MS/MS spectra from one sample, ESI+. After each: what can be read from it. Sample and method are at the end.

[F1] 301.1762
102.0915; 10 "C5H12NO+" | 113.0598; 25 "C6H9O2+" | 126.0915; 12 "C7H12NO+" | 128.1071; 4 "C7H14NO+" | 141.0548; 5 "C7H9O3+" | 161.1287; 100 "C7H17N2O2+" | 175.1444; 5 "C8H19N2O2+" | 241.1550; 7 "C12H21N2O3+ loss of C2H4O2" | 242.1390; 12 "C12H20NO4+ loss of C2H5NO" | 283.1082; 4 | 283.1657; 27 "C14H23N2O4+ loss of H2O" | 301.1761; 6 "C14H25N2O5+ precursor"
Interpretation: The ion is C14H25N2O5+. (p = 0.96). tR 2.4 min.

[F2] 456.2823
101.0711; 19 "C4H9N2O+" | 116.0709; 5 "C5H10NO2+" | 129.1024; 6 "C6H13N2O+" | 155.0818; 7 "C7H11N2O2+" | 169.1339; 23 "C9H17N2O+" | 197.1288; 32 "C10H17N2O2+" | 198.1239; 4 "C9H16N3O2+" | 226.1190; 54 "C10H16N3O3+" | 229.1551; 22 "C11H21N2O3+" | 242.1503; 32 "C11H20N3O3+" | 243.1345; 28 "C11H19N2O4+" | 260.1609; 12 "C11H22N3O4+" | 268.1662; 6 "C13H22N3O3+" | 307.1770; 6 "C15H23N4O3+" | 325.1877; 9 "C15H25N4O4+" | 340.1874; 15 "C16H26N3O5+" | 343.1982; 5 "C15H27N4O5+" | 357.2140; 100 "C16H29N4O5+ loss of C5H9NO" | 358.2173; 10 | 456.2824; 25 "C21H38N5O6+ precursor"
Interpretation: C21H38N5O6+; most likely C21H37N5O6 as [M+H]+. No structure assigned. (p = 0.97). tR 2.5 min.
Candidates for C21H37N5O6 [M+H]+, with the chance of each: 15% CC(C)CC(NC(=O)C(CCC(N)=O)NC(=O)C1CCCN1C(=O)C(N)C(C)C)C(=O)O (in silico) | 5% CCC(C)C(NC(=O)C(CCC(N)=O)NC(=O)C1CCCN1C(=O)C(N)C(C)C)C(=O)O (in silico) | 80% other

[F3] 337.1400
102.0551; 13 "C4H8NO2+" | 130.0500; 29 "C5H8NO3+" | 148.0605; 100 "C5H10NO4+" | 162.0915; 47 "C10H12NO+" | 190.0864; 31 "C11H12NO2+"
Interpretation: C16H21N2O6+; most likely C16H20N2O6 as [M+H]+. No structure assigned. Class: Carboxylic acids and derivatives. (p = 0.95). tR 2.5 min.
Candidates for C16H20N2O6 [M+H]+, with the chance of each: 50% CC(=O)NC(Cc1ccccc1)C(=O)NC(CCC(=O)O)C(=O)O | 50% other

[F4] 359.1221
100.0394; 6 "C4H6NO2+" | 102.0915; 8 "C5H12NO+" | 113.0598; 21 "C6H9O2+" | 116.0708; 19 "C5H10NO2+" | 119.1181; 5 "C5H15N2O+" | 120.0809; 5 "C8H10N+" | 132.0809; 4 "C9H10N+" | 141.0548; 5 "C7H9O3+" | 152.0321; 19 "C5H7NNaO3+" | 154.0865; 7 "C8H12NO2+" | 165.1025; 9 "C9H13N2O+" | 170.0426; 29 "C5H9NNaO4+" | 183.1131; 8 "C9H15N2O2+" | 187.0868; 4 "C11H11N2O+" | 201.1236; 100 "C9H17N2O3+" | 213.1236; 9 "C10H17N2O3+" | 216.1135; 8 | 217.1339; 30 "C13H17N2O+" | 219.1343; 45 | 229.1187; 7 | 230.0791; 27 "C11H13NNaO3+" | 244.1084; 6 | 245.1288; 12 "C14H17N2O2+" | 247.1292; 6 | 323.1604; 5 | 341.1114; 5 "C16H18N2NaO5+ loss of H2O" | 341.1713; 14 | 359.1219; 79 "C16H20N2NaO6+ precursor"
Interpretation: C16H20N2NaO6+; most likely C16H20N2O6 as [M+Na]+. No structure assigned. Class: Carboxylic acids and derivatives. Another ion of the same compound would help confirm this. (p = 0.92). tR 2.5 min.

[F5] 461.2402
103.0391; 5 "C4H7O3+" | 110.0714; 4 "C5H8N3+" | 114.0552; 6 "C5H8NO2+" | 116.0708; 44 "C5H10NO2+" | 120.0810; 26 "C8H10N+" | 129.1025; 10 "C6H13N2O+" | 155.0819; 6 "C7H11N2O2+" | 171.1131; 40 "C8H15N2O2+" | 199.1080; 100 "C9H15N2O3+" | 200.1116; 7 | 201.1239; 7 "C9H17N2O3+" | 217.1187; 21 "C9H17N2O4+" | 217.1339; 44 "C13H17N2O+" | 229.1551; 30 "C11H21N2O3+" | 245.1288; 44 "C14H17N2O2+" | 246.1322; 5 | 263.1395; 26 "C14H19N2O3+" | 277.1186; 11 "C14H17N2O4+" | 301.1397; 5 "C13H21N2O6+" | 302.1503; 15 "C16H20N3O3+" | 314.1718; 13 "C14H24N3O5+" | 328.1656; 7 "C18H22N3O3+" | 342.1642; 4 "C15H24N3O6+" | 346.1769; 36 "C18H24N3O4+" | 347.1799; 6 | 360.1929; 14 "C19H26N3O4+" | 443.2287; 5 "C23H31N4O5+ loss of H2O" | 461.2388; 16 "C23H33N4O6+ precursor"
Interpretation: C23H33N4O6+; most likely C23H32N4O6 as [M+H]+. No structure assigned. Class: Polypeptides. (p = 0.99). tR 2.5 min.

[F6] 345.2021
102.0915; 14 "C5H12NO+" | 109.0650; 14 "C7H9O+" | 114.0915; 8 "C6H12NO+" | 126.0915; 7 "C7H12NO+" | 127.0755; 6 "C7H11O2+" | 137.0599; 74 "C8H9O2+" | 138.0915; 14 "C8H12NO+" | 144.1021; 6 "C7H14NO2+" | 155.1181; 6 "C8H15N2O+" | 156.1022; 14 "C8H14NO2+" | 173.1288; 43 "C8H17N2O2+" | 190.0315; 5 | 191.1393; 100 "C8H19N2O3+" | 256.1547; 5 "C13H22NO4+ loss of C3H7NO2" | 309.1813; 10 "C16H25N2O4+ loss of 2 H2O" | 327.1920; 42 "C16H27N2O5+ loss of H2O" | 328.1949; 4 | 345.2024; 23 "C16H29N2O6+ precursor"
Interpretation: Tentative composition C16H29N2O6+. (p = 0.70). tR 2.7 min.

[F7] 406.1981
116.0709; 9 "C5H10NO2+" | 120.0809; 6 "C8H10N+" | 129.1024; 8 "C6H13N2O+" | 162.0552; 10 "C9H8NO2+" | 199.1080; 4 "C9H15N2O3+" | 199.1443; 6 "C10H19N2O2+" | 201.1236; 28 "C9H17N2O3+" | 206.1504; 14 "C8H20N3O3+" | 211.1443; 5 "C11H19N2O2+" | 229.1550; 4 "C11H21N2O3+" | 248.0371; 11 | 268.1660; 11 "C13H22N3O3+" | 275.0242; 7 | 275.1394; 42 "C15H19N2O3+" | 288.1557; 4 "C12H22N3O5+" | 292.1660; 26 "C15H22N3O3+" | 302.0114; 7 | 370.1772; 5 "C20H24N3O4+ loss of 2 H2O" | 388.1875; 100 "C20H26N3O5+ loss of H2O" | 389.1908; 11 | 406.1980; 81 "C20H28N3O6+ precursor"
Interpretation: C20H28N3O6+; most likely C20H27N3O6 as [M+H]+. No structure assigned. (p = 0.92). tR 2.7 min.

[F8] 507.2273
116.0708; 44 "C5H10NO2+" | 120.0810; 39 "C8H10N+" | 129.1023; 16 "C6H13N2O+" | 136.0759; 9 "C8H10NO+" | 153.1026; 7 "C8H13N2O+" | 181.0974; 42 "C9H13N2O2+" | 213.1239; 9 "C10H17N2O3+" | 217.1012; 14 | 227.1183; 9 | 229.1551; 14 "C11H21N2O3+" | 245.0959; 77 | 245.1290; 12 "C14H17N2O2+" | 254.1295; 10 "C15H16N3O+" | 255.1132; 39 | 263.1395; 57 "C14H19N2O3+" | 283.1081; 22 | 300.1350; 20 "C16H18N3O3+" | 310.1555; 23 "C18H20N3O2+" | 328.1662; 67 "C18H22N3O3+" | 329.1695; 7 | 374.1541; 15 "C19H24N3O3S+" | 386.7145; 7 | 392.1646; 100 "C19H26N3O4S+" | 393.1682; 12 | 398.1720; 14 "C21H24N3O5+" | 443.2299; 32 | 489.2173; 14 "C24H33N4O5S+ loss of H2O" | 507.2258; 19 "C24H35N4O6S+ precursor"
Interpretation: C24H35N4O6S+; most likely C24H34N4O6S as [M+H]+. No structure assigned. Class: Polypeptides. (p = 0.93). tR 2.7 min.
Candidates for C24H34N4O6S [M+H]+, with the chance of each: 11% CS(=O)CCC(N)C(=O)N1CCCC1C(=O)NC(Cc1ccccc1)C(=O)N1CCCC1C(=O)O (in silico) | 89% other

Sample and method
Species: Streptomyces sp.
Acquired on: Q Exactive
Extract: methanol
Method: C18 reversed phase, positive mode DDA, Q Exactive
Medium: ISP-2 agar
Material: culture extract
Time: 14 days
Data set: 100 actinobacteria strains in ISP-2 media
